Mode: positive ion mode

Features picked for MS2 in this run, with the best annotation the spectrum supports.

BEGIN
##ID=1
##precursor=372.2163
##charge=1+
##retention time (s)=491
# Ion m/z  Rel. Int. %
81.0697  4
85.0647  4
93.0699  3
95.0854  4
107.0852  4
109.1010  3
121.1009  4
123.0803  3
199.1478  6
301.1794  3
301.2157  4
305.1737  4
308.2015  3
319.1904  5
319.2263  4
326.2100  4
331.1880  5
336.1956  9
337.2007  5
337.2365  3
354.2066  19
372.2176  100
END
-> The ion is C22H30NO4+.
Annotated peaks: m/z 81.0697 C6H9+ | m/z 85.0647 C5H9O+ | m/z 93.0699 C7H9+ | m/z 95.0854 C7H11+ | m/z 107.0852 C8H11+ | m/z 109.1010 C8H13+ | m/z 123.0803 C8H11O+ | m/z 199.1478 C15H19+ (C7H11NO4 lost) | m/z 301.1794 C19H25O3+ (C3H5NO lost) | m/z 301.2157 C20H29O2+ (C2HNO2 lost) | m/z 305.1737 C18H25O4+ (C4H5N lost) | m/z 319.1904 C19H27O4+ (C3H3N lost) | m/z 326.2100 C21H28NO2+ (CH2O2 lost) | m/z 336.1956 C22H26NO2+ (2 H2O lost) | m/z 354.2066 C22H28NO3+ (H2O lost) | m/z 372.2176 C22H30NO4+ precursor

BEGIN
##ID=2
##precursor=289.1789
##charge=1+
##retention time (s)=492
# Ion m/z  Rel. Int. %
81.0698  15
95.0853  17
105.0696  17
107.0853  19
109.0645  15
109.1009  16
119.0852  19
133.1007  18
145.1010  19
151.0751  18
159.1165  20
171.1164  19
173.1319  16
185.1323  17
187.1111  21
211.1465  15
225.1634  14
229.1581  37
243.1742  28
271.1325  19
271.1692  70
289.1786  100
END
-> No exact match. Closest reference: 3,8,12,16-tetramethyl-7,18-dioxatricyclo[13.3.0.06,8]octadeca-2,11,15-trien-17-one, CC1=CCCC2(C)OC2CCC(C)=CC2OC(=O)C(C)=C2CC1 ([M+H]+ 317.2111), shifted by -28.0313 (-C2H4). Formula C18H24O3, [M+H]+. The link is tentative.
Annotated peaks: m/z 81.0698 C6H9+ | m/z 95.0853 C7H11+ (C11H14O3 lost) | m/z 105.0696 C8H9+ (C10H16O3 lost) | m/z 107.0853 C8H11+ (C10H14O3 lost) | m/z 109.1009 C8H13+ (C10H12O3 lost) | m/z 119.0852 C9H11+ (C9H14O3 lost) | m/z 159.1165 C12H15+ (C6H10O3 lost) | m/z 171.1164 C13H15+ (C5H10O3 lost) | m/z 173.1319 C13H17+ (C5H8O3 lost) | m/z 185.1323 C14H17+ (C4H8O3 lost) | m/z 211.1465 C16H19+ (C2H6O3 lost) | m/z 225.1634 C17H21+ (CH2O2 + H2O lost) | m/z 229.1581 C16H21O+ (C2H4O2 lost) | m/z 243.1742 C17H23O+ (CH2O2 lost) | m/z 271.1692 C18H23O2+ (H2O lost) | m/z 289.1786 C18H25O3+ precursor

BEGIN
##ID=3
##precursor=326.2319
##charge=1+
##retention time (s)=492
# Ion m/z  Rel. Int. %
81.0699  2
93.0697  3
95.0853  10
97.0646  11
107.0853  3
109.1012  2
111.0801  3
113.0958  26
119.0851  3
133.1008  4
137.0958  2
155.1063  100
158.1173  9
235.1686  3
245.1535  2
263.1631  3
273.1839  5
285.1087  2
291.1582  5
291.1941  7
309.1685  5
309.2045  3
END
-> The ion is C18H32NO4+.
Annotated peaks: m/z 95.0853 C7H11+ | m/z 97.0646 C6H9O+ | m/z 113.0958 C7H13O+ | m/z 155.1063 C9H15O2+ (C9H17NO2 lost) | m/z 158.1173 C8H16NO2+ (C10H16O2 lost) | m/z 273.1839 C18H25O2+ (2 H2O + NH3 lost) | m/z 291.1941 C18H27O3+ (H2O + NH3 lost)

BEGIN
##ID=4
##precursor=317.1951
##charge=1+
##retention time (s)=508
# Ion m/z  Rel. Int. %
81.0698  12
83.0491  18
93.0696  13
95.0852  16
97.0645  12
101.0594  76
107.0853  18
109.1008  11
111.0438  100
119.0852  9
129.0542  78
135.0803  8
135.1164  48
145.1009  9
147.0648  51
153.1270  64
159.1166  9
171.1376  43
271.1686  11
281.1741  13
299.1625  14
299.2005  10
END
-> C16H29O6+; most likely C16H28O6 as [M+H]+. No structure assigned.
Annotated peaks: m/z 81.0698 C6H9+ | m/z 83.0491 C5H7O+ | m/z 93.0696 C7H9+ | m/z 95.0852 C7H11+ | m/z 97.0645 C6H9O+ | m/z 101.0594 C5H9O2+ | m/z 107.0853 C8H11+ | m/z 109.1008 C8H13+ | m/z 111.0438 C6H7O2+ | m/z 119.0852 C9H11+ (C7H18O6 lost) | m/z 129.0542 C6H9O3+ (C10H20O3 lost) | m/z 135.0803 C9H11O+ (C7H18O5 lost) | m/z 135.1164 C10H15+ (C6H14O6 lost) | m/z 147.0648 C6H11O4+ (C10H18O2 lost) | m/z 153.1270 C10H17O+ (C6H12O5 lost) | m/z 159.1166 C12H15+ (C4H14O6 lost) | m/z 171.1376 C10H19O2+ (C6H10O4 lost) | m/z 281.1741 C16H25O4+ (2 H2O lost)

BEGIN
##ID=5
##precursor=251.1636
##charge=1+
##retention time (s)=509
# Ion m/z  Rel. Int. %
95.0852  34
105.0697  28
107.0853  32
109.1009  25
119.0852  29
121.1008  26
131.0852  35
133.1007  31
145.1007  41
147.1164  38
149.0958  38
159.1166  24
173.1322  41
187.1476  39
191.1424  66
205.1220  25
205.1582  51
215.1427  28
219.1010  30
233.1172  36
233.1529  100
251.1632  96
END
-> C15H23O3+; most likely C15H22O3 as [M+H]+. No structure assigned.
Annotated peaks: m/z 95.0852 C7H11+ (C8H12O3 lost) | m/z 105.0697 C8H9+ (C7H14O3 lost) | m/z 107.0853 C8H11+ (C7H12O3 lost) | m/z 109.1009 C8H13+ (C7H10O3 lost) | m/z 119.0852 C9H11+ (C6H12O3 lost) | m/z 131.0852 C10H11+ (C5H12O3 lost) | m/z 147.1164 C11H15+ (C4H8O3 lost) | m/z 149.0958 C10H13O+ (C5H10O2 lost) | m/z 159.1166 C12H15+ (C3H8O3 lost) | m/z 173.1322 C13H17+ (C2H6O3 lost) | m/z 187.1476 C14H19+ (CH2O2 + H2O lost) | m/z 191.1424 C13H19O+ (C2H4O2 lost) | m/z 205.1220 C13H17O2+ (C2H6O lost) | m/z 205.1582 C14H21O+ (CH2O2 lost) | m/z 215.1427 C15H19O+ (2 H2O lost) | m/z 233.1529 C15H21O2+ (H2O lost) | m/z 251.1632 C15H23O3+ precursor

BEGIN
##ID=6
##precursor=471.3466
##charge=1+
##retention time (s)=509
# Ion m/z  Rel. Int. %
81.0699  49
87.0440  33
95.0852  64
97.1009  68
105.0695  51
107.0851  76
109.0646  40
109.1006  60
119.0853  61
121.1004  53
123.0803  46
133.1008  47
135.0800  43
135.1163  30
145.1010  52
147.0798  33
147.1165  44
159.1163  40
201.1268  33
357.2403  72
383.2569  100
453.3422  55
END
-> The ion is C30H47O4+.
Annotated peaks: m/z 81.0699 C6H9+ | m/z 87.0440 C4H7O2+ | m/z 95.0852 C7H11+ | m/z 97.1009 C7H13+ | m/z 105.0695 C8H9+ | m/z 107.0851 C8H11+ | m/z 109.0646 C7H9O+ | m/z 109.1006 C8H13+ | m/z 119.0853 C9H11+ | m/z 123.0803 C8H11O+ | m/z 135.0800 C9H11O+ | m/z 135.1163 C10H15+ | m/z 147.0798 C10H11O+ | m/z 147.1165 C11H15+ | m/z 159.1163 C12H15+ | m/z 201.1268 C14H17O+ | m/z 357.2403 C23H33O3+ (C7H14O lost) | m/z 383.2569 C25H35O3+ (C5H12O lost)

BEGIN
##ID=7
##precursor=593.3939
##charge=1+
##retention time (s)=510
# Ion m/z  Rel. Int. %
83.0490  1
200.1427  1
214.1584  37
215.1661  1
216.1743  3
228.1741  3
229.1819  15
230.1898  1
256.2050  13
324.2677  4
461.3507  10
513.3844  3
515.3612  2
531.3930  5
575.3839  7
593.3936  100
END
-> Precursor ion composition C36H53N2O5+; no structure assigned.
Annotated peaks: m/z 214.1584 C15H20N+ | m/z 216.1743 C15H22N+ | m/z 228.1741 C16H22N+ | m/z 229.1819 C16H23N+• | m/z 256.2050 C18H26N+ | m/z 324.2677 C23H34N+ | m/z 461.3507 C31H45N2O+ (C5H8O4 lost) | m/z 515.3612 C34H47N2O2+ (C2H6O3 lost) | m/z 531.3930 C35H51N2O2+ (CH2O3 lost) | m/z 575.3839 C36H51N2O4+ (H2O lost) | m/z 593.3936 C36H53N2O5+ precursor

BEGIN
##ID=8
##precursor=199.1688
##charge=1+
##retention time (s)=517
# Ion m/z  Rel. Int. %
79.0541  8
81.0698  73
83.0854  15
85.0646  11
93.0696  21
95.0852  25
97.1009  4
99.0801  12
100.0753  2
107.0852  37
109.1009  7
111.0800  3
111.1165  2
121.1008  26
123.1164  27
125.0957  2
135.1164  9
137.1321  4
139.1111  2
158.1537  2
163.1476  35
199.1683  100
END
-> The ion is C12H23O2+.
Annotated peaks: m/z 79.0541 C6H7+ (C6H16O2 lost) | m/z 81.0698 C6H9+ (C6H14O2 lost) | m/z 83.0854 C6H11+ (C6H12O2 lost) | m/z 85.0646 C5H9O+ (C7H14O lost) | m/z 93.0696 C7H9+ (C5H14O2 lost) | m/z 95.0852 C7H11+ (C5H12O2 lost) | m/z 97.1009 C7H13+ (C5H10O2 lost) | m/z 99.0801 C6H11O+ (C6H12O lost) | m/z 107.0852 C8H11+ (C4H12O2 lost) | m/z 109.1009 C8H13+ (C4H10O2 lost) | m/z 123.1164 C9H15+ (C3H8O2 lost) | m/z 135.1164 C10H15+ (C2H8O2 lost) | m/z 137.1321 C10H17+ (C2H6O2 lost) | m/z 163.1476 C12H19+ (2 H2O lost) | m/z 199.1683 C12H23O2+ precursor

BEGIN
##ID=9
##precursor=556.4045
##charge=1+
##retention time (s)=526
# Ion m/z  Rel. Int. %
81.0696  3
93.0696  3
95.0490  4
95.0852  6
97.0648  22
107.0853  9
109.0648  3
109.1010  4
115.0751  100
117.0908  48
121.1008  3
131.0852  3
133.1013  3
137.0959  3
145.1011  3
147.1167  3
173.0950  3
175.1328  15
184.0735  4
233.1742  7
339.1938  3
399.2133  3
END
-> C27H58NO10+; most likely C27H54O10 as [M+NH4]+. No structure assigned.
Annotated peaks: m/z 95.0852 C7H11+ | m/z 97.0648 C6H9O+ | m/z 107.0853 C8H11+ | m/z 115.0751 C6H11O2+ | m/z 117.0908 C6H13O2+ | m/z 175.1328 C9H19O3+ | m/z 233.1742 C12H25O4+

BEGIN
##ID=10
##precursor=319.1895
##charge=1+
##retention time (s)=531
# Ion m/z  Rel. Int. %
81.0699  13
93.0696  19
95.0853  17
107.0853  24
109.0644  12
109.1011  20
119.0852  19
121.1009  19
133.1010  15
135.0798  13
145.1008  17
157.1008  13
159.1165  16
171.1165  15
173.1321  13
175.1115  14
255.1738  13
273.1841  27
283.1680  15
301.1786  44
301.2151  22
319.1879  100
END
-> Level 3: related to the [M+H]+ ion of Burrodin, C=C1C(=O)OC2CC(C)C3C(O)CC(=O)C3(C)CC12, with +C4H6 (+54.0470 Da). That gives C19H26O4 ([M+H]+). Treat the relationship as a lead only.
Annotated peaks: m/z 81.0699 C6H9+ | m/z 93.0696 C7H9+ | m/z 95.0853 C7H11+ | m/z 107.0853 C8H11+ | m/z 109.0644 C7H9O+ | m/z 109.1011 C8H13+ | m/z 119.0852 C9H11+ | m/z 135.0798 C9H11O+ (C10H16O3 lost) | m/z 157.1008 C12H13+ (C7H14O4 lost) | m/z 159.1165 C12H15+ (C7H12O4 lost) | m/z 171.1165 C13H15+ (C6H12O4 lost) | m/z 173.1321 C13H17+ (C6H10O4 lost) | m/z 175.1115 C12H15O+ (C7H12O3 lost) | m/z 255.1738 C18H23O+ (CH2O2 + H2O lost) | m/z 273.1841 C18H25O2+ (CH2O2 lost) | m/z 283.1680 C19H23O2+ (2 H2O lost) | m/z 301.1786 C19H25O3+ (H2O lost) | m/z 319.1879 C19H27O4+ precursor

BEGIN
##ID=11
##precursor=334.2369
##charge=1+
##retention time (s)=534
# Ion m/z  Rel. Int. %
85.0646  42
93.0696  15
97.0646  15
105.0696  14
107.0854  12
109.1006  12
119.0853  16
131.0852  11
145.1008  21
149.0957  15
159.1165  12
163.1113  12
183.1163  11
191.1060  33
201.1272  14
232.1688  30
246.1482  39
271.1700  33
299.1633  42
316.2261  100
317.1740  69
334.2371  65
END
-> The ion is C20H32NO3+.
Annotated peaks: m/z 85.0646 C5H9O+ | m/z 93.0696 C7H9+ | m/z 97.0646 C6H9O+ | m/z 105.0696 C8H9+ | m/z 107.0854 C8H11+ | m/z 109.1006 C8H13+ | m/z 119.0853 C9H11+ | m/z 131.0852 C10H11+ | m/z 149.0957 C10H13O+ (C10H19NO2 lost) | m/z 159.1165 C12H15+ (C8H17NO3 lost) | m/z 163.1113 C11H15O+ (C9H17NO2 lost) | m/z 183.1163 C14H15+ (C6H17NO3 lost) | m/z 191.1060 C12H15O2+ (C8H17NO lost) | m/z 201.1272 C14H17O+ (C6H15NO2 lost) | m/z 232.1688 C15H22NO+ (C5H10O2 lost) | m/z 246.1482 C15H20NO2+ (C5H12O lost) | m/z 316.2261 C20H30NO2+ (H2O lost) | m/z 334.2371 C20H32NO3+ precursor

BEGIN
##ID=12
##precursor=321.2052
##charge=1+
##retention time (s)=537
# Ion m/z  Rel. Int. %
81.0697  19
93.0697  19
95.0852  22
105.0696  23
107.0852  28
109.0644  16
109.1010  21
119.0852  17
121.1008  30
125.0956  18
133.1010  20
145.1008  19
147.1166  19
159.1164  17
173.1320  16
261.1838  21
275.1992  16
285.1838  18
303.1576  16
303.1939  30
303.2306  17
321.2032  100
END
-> Unassigned.
